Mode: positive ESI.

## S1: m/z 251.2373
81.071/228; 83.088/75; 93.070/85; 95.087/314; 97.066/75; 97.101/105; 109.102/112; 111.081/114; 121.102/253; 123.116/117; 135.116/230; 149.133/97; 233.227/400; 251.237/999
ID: Composition C17H31O+; not identified further. (p = 1.00). Retention 5.7 min.
Annotated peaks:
- 251.237: precursor
- 233.227: C17H29+
- 149.133: C11H17+
- 135.116: C10H15+
- 123.116: C9H15+
- 121.102: C9H13+
- 111.081: C7H11O+
- 109.102: C8H13+
- 97.101: C7H13+
- 97.066: C6H9O+
- 95.087: C7H11+
- 93.070: C7H9+
- 81.071: C6H9+

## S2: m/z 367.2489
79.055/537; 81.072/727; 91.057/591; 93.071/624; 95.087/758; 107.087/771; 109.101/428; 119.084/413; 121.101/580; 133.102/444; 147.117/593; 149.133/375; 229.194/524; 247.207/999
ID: Composition C21H35O5+; not identified further. (p = 0.94). Retention 6.0 min.
Annotated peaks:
- 247.207: C17H27O+
- 149.133: C11H17+
- 147.117: C11H15+
- 133.102: C10H13+
- 121.101: C9H13+
- 109.101: C8H13+
- 107.087: C8H11+
- 95.087: C7H11+
- 93.071: C7H9+
- 79.055: C6H7+

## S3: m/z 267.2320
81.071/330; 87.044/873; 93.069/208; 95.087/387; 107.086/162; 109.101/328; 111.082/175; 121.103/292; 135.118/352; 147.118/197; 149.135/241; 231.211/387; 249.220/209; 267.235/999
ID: Composition C17H31O2+; not identified further. (p = 0.99). Retention 6.0 min.
Annotated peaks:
- 267.235: precursor
- 231.211: C17H27+
- 135.118: C10H15+
- 121.103: C9H13+
- 109.101: C8H13+
- 107.086: C8H11+
- 95.087: C7H11+
- 93.069: C7H9+
- 87.044: C4H7O2+
- 81.071: C6H9+

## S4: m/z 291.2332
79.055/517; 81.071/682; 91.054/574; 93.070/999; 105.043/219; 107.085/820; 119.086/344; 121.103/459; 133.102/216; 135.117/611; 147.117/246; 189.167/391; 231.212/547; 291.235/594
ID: Composition C19H31O2+; not identified further. Class: Fatty Acyls. (p = 1.00). Retention 6.1 min.
Annotated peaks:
- 291.235: precursor
- 231.212: C17H27+
- 147.117: C11H15+
- 135.117: C10H15+
- 133.102: C10H13+
- 119.086: C9H11+
- 107.085: C8H11+
- 93.070: C7H9+
- 91.054: C7H7+
- 81.071: C6H9+
- 79.055: C6H7+

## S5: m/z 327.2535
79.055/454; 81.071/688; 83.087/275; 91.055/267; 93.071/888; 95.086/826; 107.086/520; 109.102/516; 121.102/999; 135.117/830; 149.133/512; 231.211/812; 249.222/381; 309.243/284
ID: Likely formula C19H34O4 ([M+H]+, ion C19H35O4+). Class: Fatty Acyls. (p = 0.82). Retention 6.1 min.
Ranked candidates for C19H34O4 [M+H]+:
- Avocadyne Acetate, C#CCCCCCCCCCCCC(O)CC(O)COC(C)=O, p=0.30
- 1,2-dihydroxyheptadec-16-yn-4-yl acetate, C#CCCCCCCCCCCCC(CC(O)CO)OC(C)=O, p=0.05
- none of these, p=0.65
Annotated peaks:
- 309.243: C19H33O3+
- 249.222: C17H29O+
- 231.211: C17H27+
- 149.133: C11H17+
- 135.117: C10H15+
- 121.102: C9H13+
- 109.102: C8H13+
- 107.086: C8H11+
- 95.086: C7H11+
- 93.071: C7H9+
- 91.055: C7H7+
- 83.087: C6H11+
- 81.071: C6H9+
- 79.055: C6H7+

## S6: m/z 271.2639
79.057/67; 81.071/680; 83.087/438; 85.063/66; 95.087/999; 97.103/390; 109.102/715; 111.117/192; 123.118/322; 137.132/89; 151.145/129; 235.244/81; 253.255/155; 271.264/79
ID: Composition C17H35O2+; not identified further. (p = 1.00). Retention 6.1 min.
Annotated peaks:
- 271.264: precursor
- 253.255: C17H33O+
- 235.244: C17H31+
- 137.132: C10H17+
- 123.118: C9H15+
- 111.117: C8H15+
- 109.102: C8H13+
- 97.103: C7H13+
- 95.087: C7H11+
- 81.071: C6H9+

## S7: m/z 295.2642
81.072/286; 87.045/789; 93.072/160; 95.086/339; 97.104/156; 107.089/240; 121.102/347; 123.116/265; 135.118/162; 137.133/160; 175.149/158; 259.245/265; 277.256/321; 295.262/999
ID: Composition C19H35O2+; not identified further. (p = 0.99). Retention 6.2 min.
Annotated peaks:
- 295.262: precursor
- 277.256: C19H33O+
- 259.245: C19H31+
- 137.133: C10H17+
- 135.118: C10H15+
- 121.102: C9H13+
- 95.086: C7H11+
- 87.045: C4H7O2+

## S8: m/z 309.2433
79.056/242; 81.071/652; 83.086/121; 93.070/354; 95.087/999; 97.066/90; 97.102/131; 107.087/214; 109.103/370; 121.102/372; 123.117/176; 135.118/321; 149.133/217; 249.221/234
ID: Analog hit: Avocadene 1-acetate | C=CCCCCCCCCCCCC(O)CC(O)COC(C)=O | [M+H-H2O]+ | delta -2.0157 | -H2. Ion formula C19H33O3+. The link is tentative. Retention 6.2 min.
Annotated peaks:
- 249.221: C17H29O+
- 149.133: C11H17+
- 135.118: C10H15+
- 123.117: C9H15+
- 121.102: C9H13+
- 109.103: C8H13+
- 107.087: C8H11+
- 97.102: C7H13+
- 97.066: C6H9O+
- 95.087: C7H11+
- 93.070: C7H9+
- 83.086: C6H11+
- 81.071: C6H9+

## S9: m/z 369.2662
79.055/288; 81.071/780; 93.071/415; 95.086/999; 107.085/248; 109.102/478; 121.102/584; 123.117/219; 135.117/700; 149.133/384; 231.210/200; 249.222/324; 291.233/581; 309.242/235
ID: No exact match. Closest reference: Avocadene 2-acetate, C=CCCCCCCCCCCCC(O)CC(CO)OC(C)=O ([M+H-H2O]+ 311.2581), shifted by +58.0055 (+C2H2O2). Ion formula C21H37O5+. The link is tentative. Retention 6.2 min.
Annotated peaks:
- 309.242: C19H33O3+
- 291.233: C19H31O2+
- 149.133: C11H17+
- 135.117: C10H15+
- 123.117: C9H15+
- 121.102: C9H13+
- 109.102: C8H13+
- 107.085: C8H11+
- 95.086: C7H11+
- 93.071: C7H9+
- 81.071: C6H9+
- 79.055: C6H7+

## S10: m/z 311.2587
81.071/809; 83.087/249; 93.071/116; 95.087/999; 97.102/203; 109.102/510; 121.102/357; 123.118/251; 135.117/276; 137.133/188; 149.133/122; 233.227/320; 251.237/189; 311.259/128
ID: Composition C19H35O3+; not identified further. Class: Fatty Acyls. (p = 1.00). Retention 6.4 min.
Annotated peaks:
- 311.259: precursor
- 251.237: C17H31O+
- 233.227: C17H29+
- 149.133: C11H17+
- 137.133: C10H17+
- 135.117: C10H15+
- 123.118: C9H15+
- 121.102: C9H13+
- 109.102: C8H13+
- 97.102: C7H13+
- 95.087: C7H11+
- 93.071: C7H9+
- 83.087: C6H11+
- 81.071: C6H9+

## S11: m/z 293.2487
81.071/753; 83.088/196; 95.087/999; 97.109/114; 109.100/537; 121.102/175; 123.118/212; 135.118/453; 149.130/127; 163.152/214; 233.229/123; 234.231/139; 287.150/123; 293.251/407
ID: Composition C19H33O2+; not identified further. (p = 1.00). Retention 6.4 min.
Annotated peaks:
- 293.251: precursor
- 233.229: C17H29+
- 135.118: C10H15+
- 123.118: C9H15+
- 121.102: C9H13+
- 109.100: C8H13+
- 95.087: C7H11+
- 81.071: C6H9+

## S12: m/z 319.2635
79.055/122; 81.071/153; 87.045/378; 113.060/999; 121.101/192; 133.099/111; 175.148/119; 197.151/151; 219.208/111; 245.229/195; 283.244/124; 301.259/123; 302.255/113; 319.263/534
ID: Composition C21H35O2+; not identified further. (p = 1.00). Retention 6.5 min.
Annotated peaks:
- 319.263: precursor
- 283.244: C21H31+
- 245.229: C18H29+
- 175.148: C13H19+
- 121.101: C9H13+
- 113.060: C6H9O2+
- 87.045: C4H7O2+
- 81.071: C6H9+
- 79.055: C6H7+

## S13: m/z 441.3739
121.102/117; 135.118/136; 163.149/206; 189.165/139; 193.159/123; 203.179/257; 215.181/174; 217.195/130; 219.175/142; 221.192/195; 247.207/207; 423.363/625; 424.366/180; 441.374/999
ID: Composition C30H49O2+; not identified further. Class: Prenol lipids. (p = 1.00). Retention 6.5 min.
Annotated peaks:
- 441.374: precursor
- 423.363: C30H47O+
- 247.207: C17H27O+
- 221.192: C15H25O+
- 219.175: C15H23O+
- 217.195: C16H25+
- 215.181: C16H23+
- 203.179: C15H23+
- 193.159: C13H21O+
- 189.165: C14H21+
- 163.149: C12H19+
- 135.118: C10H15+
- 121.102: C9H13+

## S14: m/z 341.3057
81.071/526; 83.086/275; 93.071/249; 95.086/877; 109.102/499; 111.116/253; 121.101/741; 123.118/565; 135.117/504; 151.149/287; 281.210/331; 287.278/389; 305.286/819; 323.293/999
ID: Composition C21H41O3+; not identified further. (p = 1.00). Retention 6.6 min.
Annotated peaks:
- 323.293: C21H39O2+
- 305.286: C21H37O+
- 151.149: C11H19+
- 135.117: C10H15+
- 123.118: C9H15+
- 121.101: C9H13+
- 111.116: C8H15+
- 109.102: C8H13+
- 95.086: C7H11+
- 93.071: C7H9+
- 83.086: C6H11+
- 81.071: C6H9+

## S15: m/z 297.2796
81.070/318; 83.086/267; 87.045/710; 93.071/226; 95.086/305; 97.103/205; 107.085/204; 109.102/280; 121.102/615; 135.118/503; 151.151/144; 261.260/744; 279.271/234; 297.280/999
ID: Composition C19H37O2+; not identified further. (p = 1.00). Retention 6.6 min.
Annotated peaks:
- 297.280: precursor
- 279.271: C19H35O+
- 261.260: C19H33+
- 135.118: C10H15+
- 121.102: C9H13+
- 109.102: C8H13+
- 107.085: C8H11+
- 97.103: C7H13+
- 95.086: C7H11+
- 93.071: C7H9+
- 87.045: C4H7O2+
- 83.086: C6H11+
- 81.070: C6H9+

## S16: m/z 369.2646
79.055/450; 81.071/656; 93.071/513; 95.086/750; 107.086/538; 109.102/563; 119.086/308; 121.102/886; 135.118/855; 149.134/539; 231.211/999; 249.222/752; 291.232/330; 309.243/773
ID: Likely formula C21H36O5 ([M+H]+, ion C21H37O5+). (p = 0.77). Retention 6.6 min.
Ranked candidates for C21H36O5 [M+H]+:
- 1,4r-diacetoxy-2r-hydroxy-n-heptadec-16-yne, C#CCCCCCCCCCCCC(CC(O)COC(C)=O)OC(C)=O, p=0.14
- none of these, p=0.86
Annotated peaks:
- 309.243: C19H33O3+
- 291.232: C19H31O2+
- 249.222: C17H29O+
- 231.211: C17H27+
- 149.134: C11H17+
- 135.118: C10H15+
- 121.102: C9H13+
- 119.086: C9H11+
- 109.102: C8H13+
- 107.086: C8H11+
- 95.086: C7H11+
- 93.071: C7H9+
- 81.071: C6H9+
- 79.055: C6H7+

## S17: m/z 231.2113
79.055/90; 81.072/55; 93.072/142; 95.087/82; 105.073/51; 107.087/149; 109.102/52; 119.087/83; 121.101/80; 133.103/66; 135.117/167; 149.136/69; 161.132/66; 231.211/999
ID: Composition C17H27+; not identified further. (p = 1.00). Retention 6.6 min.
Ranked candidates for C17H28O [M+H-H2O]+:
- OC1(C2CCC3CCCCC3C2)C2CCCCC21, p=0.05
- 8-(cyclohepten-1-yl)spiro[4.5]decan-8-ol, OC1(C2=CCCCCC2)CCC2(CCCC2)CC1, p=0.05
- di(cycloocten-1-yl)methanol, OC(C1=CCCCCCC1)C1=CCCCCCC1, p=0.04
- none of these, p=0.86
Annotated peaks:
- 231.211: precursor
- 135.117: C10H15+
- 133.103: C10H13+
- 121.101: C9H13+
- 119.087: C9H11+
- 109.102: C8H13+
- 107.087: C8H11+
- 95.087: C7H11+
- 79.055: C6H7+

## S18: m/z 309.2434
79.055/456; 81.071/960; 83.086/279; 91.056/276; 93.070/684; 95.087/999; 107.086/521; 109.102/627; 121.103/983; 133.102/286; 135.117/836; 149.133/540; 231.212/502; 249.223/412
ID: Composition C19H33O3+; not identified further. (p = 1.00) Possibly an in-source product of S16. Retention 6.7 min.
Annotated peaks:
- 249.223: C17H29O+
- 231.212: C17H27+
- 149.133: C11H17+
- 135.117: C10H15+
- 133.102: C10H13+
- 121.103: C9H13+
- 109.102: C8H13+
- 107.086: C8H11+
- 95.087: C7H11+
- 93.070: C7H9+
- 91.056: C7H7+
- 83.086: C6H11+
- 81.071: C6H9+
- 79.055: C6H7+

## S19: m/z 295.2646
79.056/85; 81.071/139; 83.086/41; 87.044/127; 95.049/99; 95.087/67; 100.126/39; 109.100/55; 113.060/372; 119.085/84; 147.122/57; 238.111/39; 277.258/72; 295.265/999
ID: Composition C19H35O2+; not identified further. (p = 0.99). Retention 6.7 min.
Ranked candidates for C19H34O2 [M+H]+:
- butan-2-yl (2E,4E)-3,7,11-trimethyldodeca-2,4-dienoate, CCC(C)OC(=O)C=C(C)C=CCC(C)CCCC(C)C, p=0.07
- 2-methylpropyl (2E,4E)-3,7,11-trimethyldodeca-2,4-dienoate, CC(C=CCC(C)CCCC(C)C)=CC(=O)OCC(C)C, p=0.04
- propan-2-yl 3,8,12-trimethyltrideca-2,4-dienoate, CC(C=CCCC(C)CCCC(C)C)=CC(=O)OC(C)C, p=0.04
- none of these, p=0.85
Annotated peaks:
- 295.265: precursor
- 119.085: C9H11+
- 113.060: C6H9O2+
- 95.087: C7H11+
- 95.049: C6H7O+
- 87.044: C4H7O2+
- 83.086: C6H11+
- 81.071: C6H9+
- 79.056: C6H7+

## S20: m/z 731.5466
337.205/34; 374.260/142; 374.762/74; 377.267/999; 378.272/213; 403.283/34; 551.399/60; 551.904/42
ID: Composition C42H76NaO8+; not identified further. (p = 0.99). Retention 6.8 min.
Annotated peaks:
- 551.399: C32H55O7+
- 377.267: C21H38NaO4+

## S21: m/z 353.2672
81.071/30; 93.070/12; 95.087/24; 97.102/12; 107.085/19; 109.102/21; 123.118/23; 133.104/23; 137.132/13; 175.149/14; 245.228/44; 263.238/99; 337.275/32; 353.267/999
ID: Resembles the [M+H]+ spectrum of MG 18:2 (m/z 355.2843); the precursor differs by -H2. Formula C21H36O4, [M+H]+. Likely change: two fewer hydrogens (one more ring or double bond). The formula is firmer than the structure. Retention 6.8 min.
Annotated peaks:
- 353.267: precursor
- 263.238: C18H31O+
- 245.228: C18H29+
- 175.149: C13H19+
- 137.132: C10H17+
- 123.118: C9H15+
- 109.102: C8H13+
- 107.085: C8H11+
- 97.102: C7H13+
- 93.070: C7H9+
- 81.071: C6H9+

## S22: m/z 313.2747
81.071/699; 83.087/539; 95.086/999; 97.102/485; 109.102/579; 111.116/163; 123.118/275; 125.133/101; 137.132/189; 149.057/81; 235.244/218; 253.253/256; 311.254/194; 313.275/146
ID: Composition C19H37O3+; not identified further. Class: Fatty Acyls. (p = 1.00). Retention 6.8 min.
Annotated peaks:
- 313.275: precursor
- 253.253: C17H33O+
- 235.244: C17H31+
- 137.132: C10H17+
- 125.133: C9H17+
- 123.118: C9H15+
- 111.116: C8H15+
- 109.102: C8H13+
- 97.102: C7H13+
- 95.086: C7H11+
- 83.087: C6H11+
- 81.071: C6H9+

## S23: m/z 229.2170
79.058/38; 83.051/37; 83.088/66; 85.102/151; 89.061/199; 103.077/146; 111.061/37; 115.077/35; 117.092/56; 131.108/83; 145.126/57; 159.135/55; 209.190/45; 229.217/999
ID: Composition C14H29O2+; not identified further. (p = 1.00). Retention 6.9 min.
Ranked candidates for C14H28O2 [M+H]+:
- Ethyl dodecanoate, CCCCCCCCCCCC(=O)OCC, p=0.20
- Methyl tridecanoate, CCCCCCCCCCCCC(=O)OC, p=0.05
- none of these, p=0.75
Annotated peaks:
- 229.217: precursor
- 131.108: C7H15O2+
- 117.092: C6H13O2+
- 115.077: C6H11O2+
- 103.077: C5H11O2+
- 85.102: C6H13+
- 83.051: C5H7O+

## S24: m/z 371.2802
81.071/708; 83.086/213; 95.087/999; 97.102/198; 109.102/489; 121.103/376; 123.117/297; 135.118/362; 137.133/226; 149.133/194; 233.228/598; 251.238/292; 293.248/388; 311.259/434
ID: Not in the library, but it fragments like Avocadene 2-acetate (C=CCCCCCCCCCCCC(O)CC(CO)OC(C)=O) offset by +42.0106 = +C2H2O. So [M+H]+ of C21H38O5. Likely change: an acetyl group added. The formula is firmer than the structure. Retention 6.9 min.
Annotated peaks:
- 311.259: C19H35O3+
- 293.248: C19H33O2+
- 251.238: C17H31O+
- 233.228: C17H29+
- 149.133: C11H17+
- 137.133: C10H17+
- 135.118: C10H15+
- 123.117: C9H15+
- 121.103: C9H13+
- 109.102: C8H13+
- 97.102: C7H13+
- 95.087: C7H11+
- 83.086: C6H11+
- 81.071: C6H9+

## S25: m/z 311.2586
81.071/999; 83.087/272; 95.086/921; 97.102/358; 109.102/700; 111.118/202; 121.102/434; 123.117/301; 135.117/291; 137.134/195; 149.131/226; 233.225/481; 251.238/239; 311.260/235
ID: Composition C19H35O3+; not identified further. Class: Fatty Acyls. (p = 1.00) Co-elutes with S24, which gives this ion as a fragment: possibly formed in the source. Retention 6.9 min.
Annotated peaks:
- 311.260: precursor
- 251.238: C17H31O+
- 137.134: C10H17+
- 135.117: C10H15+
- 123.117: C9H15+
- 121.102: C9H13+
- 111.118: C8H15+
- 109.102: C8H13+
- 97.102: C7H13+
- 95.086: C7H11+
- 81.071: C6H9+

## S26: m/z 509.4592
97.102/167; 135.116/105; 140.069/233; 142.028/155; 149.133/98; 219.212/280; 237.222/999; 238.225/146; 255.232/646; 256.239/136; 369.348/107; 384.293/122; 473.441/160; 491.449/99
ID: Composition C32H61O4+; not identified further. (p = 1.00). Retention 7.0 min.
Annotated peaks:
- 491.449: C32H59O3+
- 255.232: C16H31O2+
- 237.222: C16H29O+
- 219.212: C16H27+
- 149.133: C11H17+
- 135.116: C10H15+
- 97.102: C7H13+

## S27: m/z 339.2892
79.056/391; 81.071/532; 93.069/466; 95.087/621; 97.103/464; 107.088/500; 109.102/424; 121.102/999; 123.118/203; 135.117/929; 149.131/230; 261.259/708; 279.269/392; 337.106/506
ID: Composition C21H39O3+; not identified further. (p = 0.98). Retention 7.0 min.
Annotated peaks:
- 279.269: C19H35O+
- 261.259: C19H33+
- 135.117: C10H15+
- 123.118: C9H15+
- 121.102: C9H13+
- 109.102: C8H13+
- 97.103: C7H13+
- 95.087: C7H11+
- 93.069: C7H9+
- 81.071: C6H9+

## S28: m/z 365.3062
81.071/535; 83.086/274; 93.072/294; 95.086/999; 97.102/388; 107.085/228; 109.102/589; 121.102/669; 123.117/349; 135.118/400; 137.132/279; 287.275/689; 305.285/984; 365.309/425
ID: Composition C23H41O3+; not identified further. (p = 1.00). Retention 7.1 min.
Annotated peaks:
- 365.309: precursor
- 305.285: C21H37O+
- 287.275: C21H35+
- 137.132: C10H17+
- 135.118: C10H15+
- 123.117: C9H15+
- 121.102: C9H13+
- 109.102: C8H13+
- 107.085: C8H11+
- 97.102: C7H13+
- 95.086: C7H11+
- 83.086: C6H11+
- 81.071: C6H9+

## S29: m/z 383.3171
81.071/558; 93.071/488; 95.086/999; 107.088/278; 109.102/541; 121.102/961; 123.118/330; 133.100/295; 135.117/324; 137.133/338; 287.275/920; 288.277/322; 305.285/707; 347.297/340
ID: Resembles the [M+H]+ spectrum of Avocadene 1-acetate (C=CCCCCCCCCCCCC(O)CC(O)COC(C)=O, m/z 329.2686); the precursor differs by +C4H6. That gives C23H42O4 ([M+H]+). The link is tentative. Retention 7.1 min.
Annotated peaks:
- 347.297: C23H39O2+
- 305.285: C21H37O+
- 287.275: C21H35+
- 137.133: C10H17+
- 135.117: C10H15+
- 123.118: C9H15+
- 121.102: C9H13+
- 109.102: C8H13+
- 95.086: C7H11+
- 93.071: C7H9+
- 81.071: C6H9+

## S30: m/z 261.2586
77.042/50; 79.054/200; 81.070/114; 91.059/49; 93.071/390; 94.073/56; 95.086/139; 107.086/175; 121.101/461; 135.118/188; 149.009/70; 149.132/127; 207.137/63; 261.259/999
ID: Composition C19H33+; not identified further. (p = 1.00). Retention 7.2 min.
Annotated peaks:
- 261.259: precursor
- 149.132: C11H17+
- 135.118: C10H15+
- 121.101: C9H13+
- 107.086: C8H11+
- 95.086: C7H11+
- 93.071: C7H9+
- 81.070: C6H9+
- 79.054: C6H7+

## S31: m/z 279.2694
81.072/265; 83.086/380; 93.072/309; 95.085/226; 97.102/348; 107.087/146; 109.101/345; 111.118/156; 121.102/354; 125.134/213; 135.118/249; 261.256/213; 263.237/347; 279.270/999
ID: Composition C19H35O+; not identified further. (p = 1.00). Retention 7.2 min.
Annotated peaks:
- 279.270: precursor
- 263.237: C18H31O+
- 135.118: C10H15+
- 125.134: C9H17+
- 121.102: C9H13+
- 111.118: C8H15+
- 109.101: C8H13+
- 107.087: C8H11+
- 97.102: C7H13+
- 95.085: C7H11+
- 83.086: C6H11+

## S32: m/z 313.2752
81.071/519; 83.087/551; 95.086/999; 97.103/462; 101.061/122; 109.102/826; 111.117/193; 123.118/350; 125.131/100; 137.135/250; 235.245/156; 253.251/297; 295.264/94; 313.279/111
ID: Composition C19H37O3+; not identified further. Class: Fatty Acyls. (p = 1.00). Retention 7.3 min.
Annotated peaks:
- 295.264: C19H35O2+
- 235.245: C17H31+
- 123.118: C9H15+
- 111.117: C8H15+
- 109.102: C8H13+
- 101.061: C5H9O2+
- 95.086: C7H11+
- 83.087: C6H11+
- 81.071: C6H9+

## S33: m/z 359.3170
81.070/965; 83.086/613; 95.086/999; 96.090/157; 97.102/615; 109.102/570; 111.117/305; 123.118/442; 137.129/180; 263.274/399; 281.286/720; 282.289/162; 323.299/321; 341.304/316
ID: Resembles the [M+H]+ spectrum of 2,4-dihydroxyheptadecyl acetate (CCCCCCCCCCCCCC(O)CC(O)COC(C)=O, m/z 331.2843); the precursor differs by +C2H4. That gives C21H42O4 ([M+H]+). The formula is firmer than the structure. Retention 7.4 min.
Annotated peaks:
- 341.304: C21H41O3+
- 281.286: C19H37O+
- 263.274: C19H35+
- 123.118: C9H15+
- 111.117: C8H15+
- 109.102: C8H13+
- 97.102: C7H13+
- 95.086: C7H11+
- 83.086: C6H11+
- 81.070: C6H9+

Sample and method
Source: Homo sapiens
Instrument: impact
Study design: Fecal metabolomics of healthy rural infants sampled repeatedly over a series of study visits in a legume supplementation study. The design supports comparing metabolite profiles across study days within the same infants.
Extract: ethanol-water (9:1)
Method: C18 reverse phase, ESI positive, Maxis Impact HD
Time: day 24
Clinical group: healthy
Material: feces
Study: Malawi Legume Study
Repository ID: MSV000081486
